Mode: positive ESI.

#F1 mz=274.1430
mass_to_charge=81.9797 intensity=7
mass_to_charge=98.0072 intensity=7
mass_to_charge=99.9883 intensity=11
mass_to_charge=105.0699 intensity=9 ann=C8H9+
mass_to_charge=112.0747 intensity=8 ann=C6H10NO+
mass_to_charge=112.0978 intensity=7
mass_to_charge=115.0540 intensity=62 ann=C9H7+
mass_to_charge=115.0764 intensity=7
mass_to_charge=119.0481 intensity=7 ann=C8H7O+
mass_to_charge=123.0424 intensity=24 ann=C7H7O2+
mass_to_charge=131.0494 intensity=6 ann=C9H7O+
mass_to_charge=133.0619 intensity=17
mass_to_charge=134.1008 intensity=10
mass_to_charge=143.0478 intensity=29 ann=C10H7O+
mass_to_charge=147.0423 intensity=36 ann=C9H7O2+
mass_to_charge=148.0456 intensity=8
mass_to_charge=150.0907 intensity=7 ann=C9H12NO+
mass_to_charge=151.0972 intensity=19
mass_to_charge=152.1037 intensity=8
mass_to_charge=161.0590 intensity=27 ann=C10H9O2+
mass_to_charge=171.0438 intensity=21 ann=C11H7O2+
mass_to_charge=184.1223 intensity=6
mass_to_charge=188.9601 intensity=10
mass_to_charge=189.0536 intensity=100 ann=C11H9O3+ (loss of C5H11N)
mass_to_charge=190.0575 intensity=25
mass_to_charge=201.1656 intensity=7
mass_to_charge=244.0011 intensity=7
mass_to_charge=274.1450 intensity=8 ann=C16H20NO3+ (precursor)
Interpretation: The ion is C16H20NO3+. (p = 1.00). It comes off at 5.6 min.

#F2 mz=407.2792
mass_to_charge=133.0999 intensity=16 ann=C10H13+
mass_to_charge=143.0851 intensity=29 ann=C11H11+
mass_to_charge=145.1000 intensity=28 ann=C11H13+
mass_to_charge=157.1010 intensity=24 ann=C12H13+
mass_to_charge=159.1164 intensity=25 ann=C12H15+
mass_to_charge=163.1100 intensity=16 ann=C11H15O+
mass_to_charge=171.1155 intensity=20 ann=C13H15+
mass_to_charge=173.1335 intensity=18
mass_to_charge=185.1305 intensity=22 ann=C14H17+
mass_to_charge=187.1471 intensity=13
mass_to_charge=197.1313 intensity=52 ann=C15H17+
mass_to_charge=199.1480 intensity=16 ann=C15H19+
mass_to_charge=211.1443 intensity=19
mass_to_charge=213.1613 intensity=58 ann=C16H21+
mass_to_charge=223.1431 intensity=25
mass_to_charge=225.1617 intensity=36
mass_to_charge=243.1366 intensity=45
mass_to_charge=257.1539 intensity=13
mass_to_charge=271.1646 intensity=13
mass_to_charge=285.1816 intensity=14
mass_to_charge=307.2417 intensity=72 ann=C23H31+
mass_to_charge=308.2423 intensity=20
mass_to_charge=325.2497 intensity=40 ann=C23H33O+ (loss of CH6O4)
mass_to_charge=326.2541 intensity=15
mass_to_charge=335.2336 intensity=21 ann=C24H31O+ (loss of H8O4)
mass_to_charge=353.2463 intensity=100 ann=C24H33O2+ (loss of 3 H2O)
mass_to_charge=354.2542 intensity=23
mass_to_charge=371.2572 intensity=24 ann=C24H35O3+ (loss of 2 H2O)
Interpretation: [M+H]+ of C24H38O5. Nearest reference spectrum 3-alpha-7-beta-12-keto, CC(CCC(=O)O)C1CCC2C3C(O)CC4CC(O)CCC4(C)C3CC(=O)C12C; the fit is partial, so an isomer is as likely. (Lipids and lipid-like molecules / Steroids and steroid derivatives). It comes off at 5.8 min.

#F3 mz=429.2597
mass_to_charge=105.0698 intensity=21 ann=C8H9+
mass_to_charge=109.1001 intensity=18 ann=C8H13+
mass_to_charge=141.0698 intensity=12 ann=C11H9+
mass_to_charge=143.0866 intensity=19
mass_to_charge=149.0963 intensity=14 ann=C10H13O+
mass_to_charge=149.1301 intensity=20
mass_to_charge=159.1127 intensity=18
mass_to_charge=160.1202 intensity=15
mass_to_charge=161.1299 intensity=30
mass_to_charge=166.0892 intensity=13
mass_to_charge=169.1000 intensity=14 ann=C13H13+
mass_to_charge=171.0858 intensity=14
mass_to_charge=173.1315 intensity=29 ann=C13H17+
mass_to_charge=183.1175 intensity=14
mass_to_charge=189.1611 intensity=15
mass_to_charge=199.1518 intensity=18
mass_to_charge=213.1616 intensity=15 ann=C16H21+
mass_to_charge=227.1745 intensity=15
mass_to_charge=247.1713 intensity=18
mass_to_charge=285.0812 intensity=15
mass_to_charge=313.2099 intensity=15
mass_to_charge=319.2417 intensity=14
mass_to_charge=337.2593 intensity=18
mass_to_charge=343.2582 intensity=16 ann=C21H36NaO2+ (loss of C3H2O3)
mass_to_charge=355.2612 intensity=100 ann=C24H35O2+ (loss of H3NaO3)
mass_to_charge=356.2655 intensity=60 ann=C22H37NaO2+•
mass_to_charge=411.2124 intensity=28
mass_to_charge=429.2577 intensity=77 ann=C24H38NaO5+ (precursor)
Interpretation: Ion C24H38NaO5+, likely [M+Na]+ of C24H38O5; structure open. Class: Steroids and steroid derivatives. (p = 0.99). It comes off at 6.0 min.
Possible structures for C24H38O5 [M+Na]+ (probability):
3-Dehydrocholic acid, CC(CCC(=O)O)C1CCC2C3C(O)CC4CC(=O)CCC4(C)C3CC(O)C12C 30%
3alpha,12beta-Dihydroxy-11-oxo-5beta-cholan-24-oic Acid, CC(CCC(=O)O)C1CCC2C3CCC4CC(O)CCC4(C)C3C(=O)C(O)C12C 6%
CC(CCC(=O)O)C1CCC2C3C(O)CC4CC(O)CCC4(C)C3C(=O)CC12C 4%
CC(CCC(=O)O)C1C=CC2C3C(O)C(O)C4CC(O)CCC4(C)C3CCC12C (in silico) 3%
something else 57%

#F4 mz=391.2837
mass_to_charge=105.0695 intensity=10 ann=C8H9+
mass_to_charge=107.0845 intensity=13 ann=C8H11+
mass_to_charge=119.0848 intensity=11 ann=C9H11+
mass_to_charge=121.1000 intensity=7 ann=C9H13+
mass_to_charge=131.0840 intensity=7 ann=C10H11+
mass_to_charge=133.1002 intensity=13 ann=C10H13+
mass_to_charge=135.1154 intensity=7 ann=C10H15+
mass_to_charge=145.1004 intensity=16 ann=C11H13+
mass_to_charge=147.1162 intensity=18 ann=C11H15+
mass_to_charge=157.1005 intensity=8 ann=C12H13+
mass_to_charge=159.1158 intensity=20 ann=C12H15+
mass_to_charge=161.1314 intensity=17 ann=C12H17+
mass_to_charge=171.1158 intensity=8 ann=C13H15+
mass_to_charge=173.1312 intensity=10 ann=C13H17+
mass_to_charge=175.1459 intensity=9
mass_to_charge=185.1310 intensity=7 ann=C14H17+
mass_to_charge=199.1474 intensity=11 ann=C15H19+
mass_to_charge=201.1617 intensity=7 ann=C15H21+
mass_to_charge=207.1371 intensity=13 ann=C13H19O2+
mass_to_charge=211.1466 intensity=7 ann=C16H19+
mass_to_charge=213.1627 intensity=22 ann=C16H21+
mass_to_charge=227.1774 intensity=8 ann=C17H23+
mass_to_charge=241.1936 intensity=9 ann=C18H25+
mass_to_charge=261.1829 intensity=8 ann=C17H25O2+
mass_to_charge=319.2409 intensity=13 ann=C24H31+ (loss of H8O4)
mass_to_charge=337.2517 intensity=19 ann=C24H33O+ (loss of 3 H2O)
mass_to_charge=355.2629 intensity=100 ann=C24H35O2+ (loss of 2 H2O)
mass_to_charge=356.2652 intensity=21
Interpretation: The ion is C24H39O4+. Class: Steroids and steroid derivatives. (p = 1.00). It comes off at 6.0 min.

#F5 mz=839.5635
mass_to_charge=355.2606 intensity=17
mass_to_charge=356.2647 intensity=6
mass_to_charge=373.2723 intensity=8 ann=C24H37O3+
mass_to_charge=374.2745 intensity=3
mass_to_charge=429.2591 intensity=7
mass_to_charge=431.2759 intensity=100
mass_to_charge=432.2792 intensity=24
mass_to_charge=433.2801 intensity=5
mass_to_charge=449.2854 intensity=13
mass_to_charge=450.2859 intensity=3
Interpretation: The ion is C48H80NaO10+. Class: Steroids and steroid derivatives. (p = 1.00). It comes off at 6.1 min.

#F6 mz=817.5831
mass_to_charge=337.2516 intensity=8 ann=C24H33O+
mass_to_charge=355.2634 intensity=100 ann=C24H35O2+
mass_to_charge=356.2652 intensity=29
mass_to_charge=357.2692 intensity=5
mass_to_charge=373.2726 intensity=42 ann=C24H37O3+
mass_to_charge=374.2749 intensity=11
mass_to_charge=391.2830 intensity=4 ann=C24H39O4+
Interpretation: The ion is C48H81O10+. Class: Steroids and steroid derivatives. (p = 1.00). It comes off at 6.1 min.
Possible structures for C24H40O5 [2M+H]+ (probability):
cholic acid, CC(CCC(=O)O)C1CCC2C3C(O)CC4CC(O)CCC4(C)C3CC(O)C12C 30%
something else 70%

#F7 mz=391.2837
mass_to_charge=105.0698 intensity=11 ann=C8H9+
mass_to_charge=107.0845 intensity=11 ann=C8H11+
mass_to_charge=119.0852 intensity=11 ann=C9H11+
mass_to_charge=121.1003 intensity=8 ann=C9H13+
mass_to_charge=133.0999 intensity=13 ann=C10H13+
mass_to_charge=145.1006 intensity=16 ann=C11H13+
mass_to_charge=147.1158 intensity=20 ann=C11H15+
mass_to_charge=157.1020 intensity=8
mass_to_charge=159.1158 intensity=21 ann=C12H15+
mass_to_charge=161.1318 intensity=13 ann=C12H17+
mass_to_charge=171.1155 intensity=12 ann=C13H15+
mass_to_charge=173.1304 intensity=11 ann=C13H17+
mass_to_charge=175.1465 intensity=8 ann=C13H19+
mass_to_charge=185.1313 intensity=9 ann=C14H17+
mass_to_charge=189.1616 intensity=8 ann=C14H21+
mass_to_charge=199.1475 intensity=11 ann=C15H19+
mass_to_charge=201.1632 intensity=7 ann=C15H21+
mass_to_charge=207.1374 intensity=10 ann=C13H19O2+
mass_to_charge=213.1621 intensity=27 ann=C16H21+
mass_to_charge=215.1796 intensity=10 ann=C16H23+
mass_to_charge=227.1792 intensity=10 ann=C17H23+
mass_to_charge=241.1948 intensity=11 ann=C18H25+
mass_to_charge=247.1679 intensity=9 ann=C16H23O2+
mass_to_charge=261.1839 intensity=10 ann=C17H25O2+
mass_to_charge=319.2409 intensity=13 ann=C24H31+ (loss of H8O4)
mass_to_charge=337.2516 intensity=20 ann=C24H33O+ (loss of 3 H2O)
mass_to_charge=355.2623 intensity=100 ann=C24H35O2+ (loss of 2 H2O)
mass_to_charge=356.2656 intensity=21
Interpretation: The ion is C24H39O4+. Class: Steroids and steroid derivatives. (p = 1.00). It comes off at 6.1 min.

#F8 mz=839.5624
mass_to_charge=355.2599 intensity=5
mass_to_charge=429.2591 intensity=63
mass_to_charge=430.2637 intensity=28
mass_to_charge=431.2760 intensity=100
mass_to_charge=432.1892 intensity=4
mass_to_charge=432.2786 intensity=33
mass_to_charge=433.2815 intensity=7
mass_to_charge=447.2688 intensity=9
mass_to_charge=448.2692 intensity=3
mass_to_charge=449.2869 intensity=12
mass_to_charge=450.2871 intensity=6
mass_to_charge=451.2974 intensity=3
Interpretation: The ion is C48H80NaO10+. Class: Steroids and steroid derivatives. (p = 1.00). It comes off at 6.1 min.

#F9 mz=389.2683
mass_to_charge=105.0684 intensity=22 ann=C8H9+
mass_to_charge=107.0847 intensity=35 ann=C8H11+
mass_to_charge=119.0842 intensity=20 ann=C9H11+
mass_to_charge=133.1005 intensity=28 ann=C10H13+
mass_to_charge=135.1159 intensity=20 ann=C10H15+
mass_to_charge=145.1004 intensity=44 ann=C11H13+
mass_to_charge=147.1168 intensity=40 ann=C11H15+
mass_to_charge=157.1004 intensity=22 ann=C12H13+
mass_to_charge=159.1161 intensity=51 ann=C12H15+
mass_to_charge=171.1160 intensity=26 ann=C13H15+
mass_to_charge=175.1095 intensity=26
mass_to_charge=185.1319 intensity=23 ann=C14H17+
mass_to_charge=199.1483 intensity=32 ann=C15H19+
mass_to_charge=209.1313 intensity=25 ann=C16H17+
mass_to_charge=211.1465 intensity=28 ann=C16H19+
mass_to_charge=213.1619 intensity=27 ann=C16H21+
mass_to_charge=227.1433 intensity=31
mass_to_charge=229.1587 intensity=29 ann=C16H21O+
mass_to_charge=245.1514 intensity=26 ann=C16H21O2+
mass_to_charge=259.1704 intensity=20
mass_to_charge=335.2354 intensity=56 ann=C24H31O+ (loss of 3 H2O)
mass_to_charge=337.2507 intensity=22
mass_to_charge=353.2466 intensity=100 ann=C24H33O2+ (loss of 2 H2O)
mass_to_charge=354.2488 intensity=26
mass_to_charge=355.2618 intensity=77
mass_to_charge=371.2564 intensity=75 ann=C24H35O3+ (loss of H2O)
mass_to_charge=372.2601 intensity=20
mass_to_charge=389.2685 intensity=20 ann=C24H37O4+ (precursor)
Interpretation: The ion is C24H37O4+. Class: Steroids and steroid derivatives. (p = 1.00). It comes off at 6.1 min.

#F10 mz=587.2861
mass_to_charge=121.0866 intensity=4
mass_to_charge=299.1374 intensity=13 ann=C17H19N2O3+
mass_to_charge=301.1522 intensity=12 ann=C17H21N2O3+
mass_to_charge=333.1830 intensity=11 ann=C23H25O2+
mass_to_charge=343.1673 intensity=7 ann=C24H23O2+
mass_to_charge=344.1721 intensity=3
mass_to_charge=346.1901 intensity=18 ann=C22H24N3O+
mass_to_charge=347.1952 intensity=8
mass_to_charge=348.2066 intensity=33
mass_to_charge=349.2054 intensity=9 ann=C14H29N4O6+
mass_to_charge=350.2133 intensity=5
mass_to_charge=392.1942 intensity=18 ann=C23H26N3O3+
mass_to_charge=393.1983 intensity=7
mass_to_charge=405.2026 intensity=9
mass_to_charge=406.2107 intensity=23 ann=C24H28N3O3+
mass_to_charge=407.2132 intensity=9
mass_to_charge=420.2238 intensity=4 ann=C25H30N3O3+
mass_to_charge=421.2318 intensity=28 ann=C22H33N2O6+
mass_to_charge=422.2374 intensity=7
mass_to_charge=447.2151 intensity=14 ann=C28H31O5+
mass_to_charge=448.2182 intensity=9 ann=C26H30N3O4+
mass_to_charge=450.1981 intensity=5 ann=C25H28N3O5+
mass_to_charge=462.1997 intensity=5 ann=C26H28N3O5+
mass_to_charge=464.2169 intensity=99
mass_to_charge=465.2231 intensity=100
mass_to_charge=466.2291 intensity=38
mass_to_charge=467.2304 intensity=8
mass_to_charge=587.2859 intensity=18 ann=C33H39N4O6+ (precursor)
Interpretation: Ion C33H39N4O6+, likely [M+H]+ of C33H38N4O6; structure open. Class: Tetrapyrroles and derivatives. (p = 0.98). It comes off at 6.1 min.
Possible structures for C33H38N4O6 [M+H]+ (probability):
C=CC1=C(C)C(Cc2[nH]c(C=c3[nH]c(=CC4=NC(=O)C(C)C4=CC)c(C)c3CCC(=O)O)c(CCC(=O)O)c2C)NC1=O 22%
something else 78%

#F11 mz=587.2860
mass_to_charge=283.1450 intensity=4 ann=C22H19+
mass_to_charge=297.1220 intensity=10 ann=C17H17N2O3+
mass_to_charge=298.1245 intensity=3
mass_to_charge=299.1394 intensity=4
mass_to_charge=331.1673 intensity=9 ann=C23H23O2+
mass_to_charge=332.1707 intensity=4
mass_to_charge=343.1666 intensity=5 ann=C24H23O2+
mass_to_charge=344.1743 intensity=16 ann=C22H22N3O+
mass_to_charge=345.1772 intensity=4
mass_to_charge=346.1891 intensity=18 ann=C22H24N3O+
mass_to_charge=347.1925 intensity=4
mass_to_charge=360.2059 intensity=28 ann=C23H26N3O+
mass_to_charge=361.2083 intensity=8
mass_to_charge=390.1788 intensity=21 ann=C23H24N3O3+
mass_to_charge=391.1815 intensity=6
mass_to_charge=403.1871 intensity=9 ann=C26H27O4+
mass_to_charge=404.1957 intensity=29 ann=C24H26N3O3+
mass_to_charge=405.1962 intensity=6
mass_to_charge=418.2127 intensity=5
mass_to_charge=419.2189 intensity=22
mass_to_charge=420.2230 intensity=9
mass_to_charge=445.1993 intensity=7 ann=C28H29O5+
mass_to_charge=462.2014 intensity=100
mass_to_charge=463.2079 intensity=98 ann=C28H31O6+
mass_to_charge=464.2128 intensity=40
mass_to_charge=465.2178 intensity=13
mass_to_charge=587.2860 intensity=22 ann=C33H39N4O6+ (precursor)
Interpretation: Ion C33H39N4O6+, likely [M+H]+ of C33H38N4O6; structure open. Class: Tetrapyrroles and derivatives. (p = 0.91). It comes off at 6.2 min.
Possible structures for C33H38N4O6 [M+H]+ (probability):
C=CC1=C(C)C(=O)NC1=CC1=NC(=Cc2[nH]c(CC3NC(=O)C(CC)=C3C)c(C)c2CCC(=O)O)C(CCC(=O)O)=C1C (in silico) 12%
something else 88%

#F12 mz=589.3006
mass_to_charge=98.0624 intensity=5
mass_to_charge=122.0714 intensity=4 ann=C6H8N3+
mass_to_charge=129.1303 intensity=5
mass_to_charge=150.1160 intensity=5
mass_to_charge=180.1009 intensity=21 ann=C10H14NO2+
mass_to_charge=226.1365 intensity=5
mass_to_charge=287.1376 intensity=5 ann=C16H19N2O3+
mass_to_charge=299.1351 intensity=12
mass_to_charge=301.1511 intensity=49
mass_to_charge=302.1539 intensity=6
mass_to_charge=303.1680 intensity=6 ann=C17H23N2O3+
mass_to_charge=343.1639 intensity=100 ann=C19H23N2O4+
mass_to_charge=344.1681 intensity=20
mass_to_charge=345.1695 intensity=7
mass_to_charge=368.1727 intensity=4 ann=C24H22N3O+
mass_to_charge=395.2333 intensity=4
mass_to_charge=438.1947 intensity=5
mass_to_charge=440.3206 intensity=4
mass_to_charge=443.1657 intensity=5
mass_to_charge=459.2479 intensity=4
mass_to_charge=464.2227 intensity=14
mass_to_charge=465.2225 intensity=7 ann=C28H33O6+
mass_to_charge=466.2297 intensity=11 ann=C26H32N3O5+
mass_to_charge=467.2288 intensity=8
mass_to_charge=587.2831 intensity=7
mass_to_charge=587.3191 intensity=6
mass_to_charge=587.3641 intensity=5
mass_to_charge=589.3066 intensity=8
Interpretation: Ion C33H41N4O6+, likely [M+H]+ of C33H40N4O6; structure open. Class: Tetrapyrroles and derivatives. (p = 0.93). It comes off at 6.8 min.
Possible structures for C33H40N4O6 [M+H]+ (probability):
C=CC1=C(C)C(CC2=NC(=Cc3[nH]c(CC4NC(=O)C(C)=C4CC)c(C)c3CCC(=O)O)C(CCC(=O)O)=C2C)NC1=O 40%
something else 60%

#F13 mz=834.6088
mass_to_charge=337.2519 intensity=4
mass_to_charge=355.2628 intensity=96 ann=C24H35O2+
mass_to_charge=356.2661 intensity=31
mass_to_charge=357.2691 intensity=4
mass_to_charge=373.2729 intensity=100 ann=C24H37O3+
mass_to_charge=374.2755 intensity=25
mass_to_charge=375.2786 intensity=4
mass_to_charge=391.2838 intensity=11 ann=C24H39O4+
mass_to_charge=426.3202 intensity=35 ann=C24H44NO5+
mass_to_charge=427.3235 intensity=8
mass_to_charge=429.2592 intensity=3
mass_to_charge=431.2754 intensity=11 ann=C26H39O5+
Interpretation: The ion is C48H84NO10+. Class: Steroids and steroid derivatives. (p = 0.97). It comes off at 7.1 min.

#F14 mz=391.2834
mass_to_charge=105.0708 intensity=10
mass_to_charge=107.0842 intensity=12 ann=C8H11+
mass_to_charge=119.0853 intensity=17 ann=C9H11+
mass_to_charge=131.0844 intensity=12 ann=C10H11+
mass_to_charge=133.0998 intensity=19 ann=C10H13+
mass_to_charge=135.1169 intensity=14 ann=C10H15+
mass_to_charge=145.0997 intensity=16 ann=C11H13+
mass_to_charge=147.1153 intensity=18 ann=C11H15+
mass_to_charge=157.1002 intensity=15 ann=C12H13+
mass_to_charge=159.1158 intensity=30 ann=C12H15+
mass_to_charge=161.1306 intensity=25 ann=C12H17+
mass_to_charge=171.1132 intensity=12
mass_to_charge=185.1338 intensity=11
mass_to_charge=193.1221 intensity=11 ann=C12H17O2+
mass_to_charge=199.1470 intensity=18 ann=C15H19+
mass_to_charge=201.1614 intensity=13 ann=C15H21+
mass_to_charge=207.1351 intensity=14
mass_to_charge=213.1623 intensity=35 ann=C16H21+
mass_to_charge=215.1749 intensity=11
mass_to_charge=227.1779 intensity=12 ann=C17H23+
mass_to_charge=241.1954 intensity=12
mass_to_charge=247.1691 intensity=22 ann=C16H23O2+
mass_to_charge=259.1670 intensity=11 ann=C17H23O2+
mass_to_charge=261.1836 intensity=11 ann=C17H25O2+
mass_to_charge=337.2523 intensity=11 ann=C24H33O+ (loss of 3 H2O)
mass_to_charge=353.2467 intensity=11
mass_to_charge=355.2622 intensity=100 ann=C24H35O2+ (loss of 2 H2O)
mass_to_charge=356.2660 intensity=17
Interpretation: Ion C24H39O4+, likely [M+H]+ of C24H38O4; structure open. Class: Steroids and steroid derivatives. (p = 0.78). It comes off at 7.1 min.
Possible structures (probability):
CC(CCC(=O)O)C1CCC2C3CC(=O)C4CC(O)CCC4(C)C3CCC12C as [M+H]+ 16%
3beta,7beta-Dihydroxychol-5-en-24-oic Acid, CC(CCC(=O)O)C1CCC2C3C(O)C=C4CC(O)CCC4(C)C3CCC12C as [M+H]+ 6%
Muricholic acid, CC(CCC(=O)O)C1CCC2C3C(O)C(O)C4CC(O)CCC4(C)C3CCC12C as [M+H-H2O]+ 4%
12alpha-hydroxy-3-oxo-5beta-cholan-24-oate, CC(CCC(=O)O)C1CCC2C3CCC4CC(=O)CCC4(C)C3CC(O)C12C as [M+H]+ 4%
something else 70%

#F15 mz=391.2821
mass_to_charge=121.1017 intensity=18
mass_to_charge=133.1000 intensity=22 ann=C10H13+
mass_to_charge=143.0821 intensity=19
mass_to_charge=145.1004 intensity=22 ann=C11H13+
mass_to_charge=147.1162 intensity=22 ann=C11H15+
mass_to_charge=157.1004 intensity=19 ann=C12H13+
mass_to_charge=159.1164 intensity=45 ann=C12H15+
mass_to_charge=161.1320 intensity=28 ann=C12H17+
mass_to_charge=171.1176 intensity=20
mass_to_charge=173.1311 intensity=21 ann=C13H17+
mass_to_charge=175.1457 intensity=21
mass_to_charge=185.1323 intensity=24 ann=C14H17+
mass_to_charge=187.1474 intensity=23 ann=C14H19+
mass_to_charge=193.1194 intensity=16
mass_to_charge=201.1664 intensity=24
mass_to_charge=207.1375 intensity=17 ann=C13H19O2+
mass_to_charge=213.1617 intensity=59 ann=C16H21+
mass_to_charge=214.1646 intensity=18
mass_to_charge=239.1759 intensity=16
mass_to_charge=241.1935 intensity=23 ann=C18H25+
mass_to_charge=247.1706 intensity=24
mass_to_charge=259.1660 intensity=18
mass_to_charge=261.1852 intensity=18
mass_to_charge=337.2480 intensity=18
mass_to_charge=353.2472 intensity=19
mass_to_charge=355.2612 intensity=100 ann=C24H35O2+ (loss of 2 H2O)
mass_to_charge=356.2682 intensity=19 ann=C24H36O2+•
mass_to_charge=371.2558 intensity=19
Interpretation: The ion is C24H39O4+. Class: Steroids and steroid derivatives. (p = 1.00). It comes off at 7.2 min.

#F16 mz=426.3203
mass_to_charge=95.0847 intensity=5 ann=C7H11+
mass_to_charge=107.0851 intensity=6 ann=C8H11+
mass_to_charge=119.0811 intensity=4
mass_to_charge=135.1158 intensity=6 ann=C10H15+
mass_to_charge=145.0991 intensity=6
mass_to_charge=147.1178 intensity=5
mass_to_charge=149.1323 intensity=7 ann=C11H17+
mass_to_charge=159.1151 intensity=4 ann=C12H15+
mass_to_charge=173.1334 intensity=4
mass_to_charge=199.1433 intensity=7
mass_to_charge=207.1373 intensity=5 ann=C13H19O2+
mass_to_charge=211.1454 intensity=6
mass_to_charge=213.1643 intensity=12
mass_to_charge=227.1409 intensity=6 ann=C16H19O+
mass_to_charge=241.1594 intensity=4
mass_to_charge=245.1510 intensity=10
mass_to_charge=247.1769 intensity=6
mass_to_charge=254.2042 intensity=7
mass_to_charge=259.1619 intensity=7
mass_to_charge=273.1809 intensity=6
mass_to_charge=337.2507 intensity=13 ann=C24H33O+ (loss of H11NO4)
mass_to_charge=338.2569 intensity=5
mass_to_charge=355.2622 intensity=100 ann=C24H35O2+ (loss of H9NO3)
mass_to_charge=355.3112 intensity=4
mass_to_charge=356.2632 intensity=24
mass_to_charge=371.2571 intensity=4
mass_to_charge=373.2728 intensity=10 ann=C24H37O3+ (loss of 2 H2O + NH3)
mass_to_charge=374.2738 intensity=5
Interpretation: [M+NH4]+ of C24H40O5: cholic acid, CC(CCC(=O)O)C1CCC2C3C(O)CC4CC(O)CCC4(C)C3CC(O)C12C, or an isomer much like it. Class: Steroids and steroid derivatives. (p = 0.95). It comes off at 7.2 min.
Possible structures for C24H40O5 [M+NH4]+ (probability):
cholic acid, CC(CCC(=O)O)C1CCC2C3C(O)CC4CC(O)CCC4(C)C3CC(O)C12C 43%
Muricholic acid, CC(CCC(=O)O)C1CCC2C3C(O)C(O)C4CC(O)CCC4(C)C3CCC12C 10%
CC(CCC(=O)O)C1C(O)CC2C3C(O)CC4CCCCC4(C)C3CC(O)C21C 7%
CC(CCC(=O)O)C1CC(O)C2C3CCC4CC(O)CCC4(C)C3C(O)CC12C 5%
1,3,12-Trihydroxycholan-24-oic acid, CC(CCC(=O)O)C1CCC2C3CCC4CC(O)CC(O)C4(C)C3CC(O)C12C 4%
something else 31%

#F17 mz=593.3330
mass_to_charge=124.0754 intensity=5 ann=C7H10NO+
mass_to_charge=164.0691 intensity=3
mass_to_charge=180.1016 intensity=100 ann=C10H14NO2+
mass_to_charge=181.1040 intensity=11
mass_to_charge=301.1535 intensity=13 ann=C17H21N2O3+
mass_to_charge=302.1567 intensity=3
mass_to_charge=303.1699 intensity=30 ann=C17H23N2O3+
mass_to_charge=304.1719 intensity=7
mass_to_charge=343.1641 intensity=16 ann=C19H23N2O4+
mass_to_charge=344.1707 intensity=11 ann=C19H24N2O4+•
mass_to_charge=468.2484 intensity=8
Interpretation: Ion C33H45N4O6+, likely [M+H]+ of C33H44N4O6; structure open. Class: Tetrapyrroles and derivatives. (p = 0.98). It comes off at 7.4 min.
Possible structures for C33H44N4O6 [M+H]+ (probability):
Urobilinogen, CCC1=C(C)C(Cc2[nH]c(Cc3[nH]c(CC4NC(=O)C(C)=C4CC)c(C)c3CCC(=O)O)c(CCC(=O)O)c2C)NC1=O 47%
CCC1=C(C)C(Cc2[nH]c(Cc3[nH]c(CC4NC(=O)C(CC)=C4C)c(C)c3CCC(=O)O)c(CCC(=O)O)c2C)NC1=O 14%
something else 39%

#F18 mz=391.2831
mass_to_charge=107.0838 intensity=23
mass_to_charge=109.1016 intensity=26
mass_to_charge=119.0864 intensity=30
mass_to_charge=121.1003 intensity=28 ann=C9H13+
mass_to_charge=133.1009 intensity=39 ann=C10H13+
mass_to_charge=145.0999 intensity=55 ann=C11H13+
mass_to_charge=147.1147 intensity=62
mass_to_charge=149.1320 intensity=25 ann=C11H17+
mass_to_charge=151.1112 intensity=21
mass_to_charge=159.1160 intensity=23 ann=C12H15+
mass_to_charge=161.1326 intensity=62 ann=C12H17+
mass_to_charge=171.1167 intensity=38 ann=C13H15+
mass_to_charge=173.1325 intensity=38 ann=C13H17+
mass_to_charge=175.1450 intensity=25
mass_to_charge=185.1303 intensity=36 ann=C14H17+
mass_to_charge=187.1469 intensity=26 ann=C14H19+
mass_to_charge=199.1462 intensity=40 ann=C15H19+
mass_to_charge=201.1628 intensity=55 ann=C15H21+
mass_to_charge=213.1619 intensity=44 ann=C16H21+
mass_to_charge=215.1778 intensity=68 ann=C16H23+
mass_to_charge=245.1552 intensity=22
mass_to_charge=309.2561 intensity=100 ann=C23H33+ (loss of CH6O4)
mass_to_charge=327.2679 intensity=81 ann=C23H35O+ (loss of CH2O2 + H2O)
mass_to_charge=328.2654 intensity=22
mass_to_charge=337.2512 intensity=79 ann=C24H33O+ (loss of 3 H2O)
mass_to_charge=355.2610 intensity=90 ann=C24H35O2+ (loss of 2 H2O)
mass_to_charge=356.2643 intensity=30
mass_to_charge=373.2718 intensity=54 ann=C24H37O3+ (loss of H2O)
Interpretation: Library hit: 12-Ketolithocholic acid; C24H38O4; [M+H]+; CC(CCC(=O)O)C1CCC2C3CCC4CC(O)CCC4(C)C3CC(=O)C12C. Class: Lipids and lipid-like molecules / Steroids and steroid derivatives. It comes off at 7.5 min.

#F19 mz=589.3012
mass_to_charge=122.0593 intensity=6 ann=C7H8NO+
mass_to_charge=124.0746 intensity=5 ann=C7H10NO+
mass_to_charge=164.0690 intensity=3
mass_to_charge=180.1010 intensity=100 ann=C10H14NO2+
mass_to_charge=181.1041 intensity=8
mass_to_charge=301.1542 intensity=64 ann=C17H21N2O3+
mass_to_charge=302.1554 intensity=11
mass_to_charge=303.1688 intensity=16 ann=C17H23N2O3+
mass_to_charge=343.1639 intensity=27 ann=C19H23N2O4+
mass_to_charge=344.1705 intensity=19 ann=C19H24N2O4+•
mass_to_charge=345.1708 intensity=4
mass_to_charge=466.2314 intensity=16 ann=C26H32N3O5+
mass_to_charge=467.2339 intensity=5
mass_to_charge=468.2456 intensity=7 ann=C26H34N3O5+
Interpretation: Ion C33H41N4O6+, likely [M+H]+ of C33H40N4O6; structure open. Class: Tetrapyrroles and derivatives. (p = 0.99). It comes off at 7.5 min.
Possible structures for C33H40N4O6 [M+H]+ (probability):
C=CC1=C(C)C(Cc2[nH]c(Cc3[nH]c(CC4NC(=O)C(C)=C4C=C)c(C)c3CCC(=O)O)c(CCC(=O)O)c2C)NC1=O 40%
C=CC1=C(C)C(Cc2[nH]c(Cc3[nH]c(CC4NC(=O)C(C=C)=C4C)c(C)c3CCC(=O)O)c(CCC(=O)O)c2C)NC1=O (in silico) 3%
something else 57%

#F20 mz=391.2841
mass_to_charge=105.0694 intensity=18 ann=C8H9+
mass_to_charge=107.0850 intensity=25 ann=C8H11+
mass_to_charge=109.1006 intensity=15 ann=C8H13+
mass_to_charge=119.0850 intensity=31 ann=C9H11+
mass_to_charge=121.1012 intensity=21 ann=C9H13+
mass_to_charge=131.0845 intensity=13 ann=C10H11+
mass_to_charge=133.1020 intensity=21
mass_to_charge=135.1155 intensity=30 ann=C10H15+
mass_to_charge=145.1005 intensity=33 ann=C11H13+
mass_to_charge=147.1164 intensity=51 ann=C11H15+
mass_to_charge=149.1303 intensity=16
mass_to_charge=159.1160 intensity=45 ann=C12H15+
mass_to_charge=161.1323 intensity=35 ann=C12H17+
mass_to_charge=171.1149 intensity=14 ann=C13H15+
mass_to_charge=173.1325 intensity=32 ann=C13H17+
mass_to_charge=175.1474 intensity=13 ann=C13H19+
mass_to_charge=185.1317 intensity=22 ann=C14H17+
mass_to_charge=187.1459 intensity=21 ann=C14H19+
mass_to_charge=199.1470 intensity=24 ann=C15H19+
mass_to_charge=201.1646 intensity=13
mass_to_charge=207.1361 intensity=13 ann=C13H19O2+
mass_to_charge=213.1629 intensity=21 ann=C16H21+
mass_to_charge=215.1771 intensity=21 ann=C16H23+
mass_to_charge=227.1776 intensity=26 ann=C17H23+
mass_to_charge=247.1690 intensity=21 ann=C16H23O2+
mass_to_charge=337.2517 intensity=46 ann=C24H33O+ (loss of 3 H2O)
mass_to_charge=355.2627 intensity=100 ann=C24H35O2+ (loss of 2 H2O)
mass_to_charge=356.2663 intensity=15
Interpretation: The ion is C24H39O4+. Class: Steroids and steroid derivatives. (p = 1.00). It comes off at 7.6 min.

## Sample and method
Listed for the study as a whole: Homo sapiens, Rattus norvegicus
Acquired on: maXis
Preparation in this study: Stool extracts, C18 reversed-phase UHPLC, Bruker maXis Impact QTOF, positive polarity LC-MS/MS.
Material: stool
Method: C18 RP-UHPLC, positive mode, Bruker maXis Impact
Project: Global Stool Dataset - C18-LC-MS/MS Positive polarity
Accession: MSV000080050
